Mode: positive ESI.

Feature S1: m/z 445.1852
123.0439 | 999 [C7H7O2+]
151.0388 | 617 [C8H7O3+]
293.1381 | 528 [C16H21O5+]
275.1275 | 513 [C16H19O4+]
247.1326 | 455 [C15H19O3+]
303.0860 | 362 [C16H15O6+]
163.0388 | 320 [C9H7O3+]
147.0439 | 199 [C9H7O2+]
153.0545 | 188 [C8H9O3+]
165.0544 | 187 [C9H9O3+]
285.0753 | 171 [C16H13O5+]
139.0388 | 137 [C7H7O3+]
150.0910 | 86
177.0543 | 80 [C10H9O3+]
ID: Ion formula C24H29O8+; adduct and structure open. Class: Flavonoids. Retention 3.0 min.

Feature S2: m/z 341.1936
341.1930 | 999 [precursor]
267.1559 | 246 [C13H24NaO4+ (C3H6O2 lost)]
323.1831 | 56 [C16H28NaO5+ (H2O lost)]
137.0594 | 27 [C8H9O2+]
239.0237 | 27
74.1002 | 24
117.1336 | 24
104.9480 | 22
67.9308 | 21
ID: Ion formula C16H30NaO6+; adduct and structure open. Retention 2.8 min.

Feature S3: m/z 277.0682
277.0687 | 999 [precursor]
125.0960 | 155 [C8H13O+]
179.0700 | 96 [C10H11O3+ (C2H3NaO3 lost)]
93.0699 | 89 [C7H9+]
259.1348 | 86
125.0592 | 84 [C7H9O2+]
151.0386 | 70 [C8H7O3+]
249.0906 | 69
191.1061 | 62
119.0856 | 58 [C9H11+]
135.1172 | 56
259.1669 | 51
71.0860 | 50 [C5H11+]
163.1116 | 49
ID: Ion formula C12H14NaO6+; adduct and structure open. This ion alone may not settle the call. Retention 3.0 min.

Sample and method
Mass spectrometer: Q Exactive
Method: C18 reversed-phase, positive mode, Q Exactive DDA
Run type: blank
Title: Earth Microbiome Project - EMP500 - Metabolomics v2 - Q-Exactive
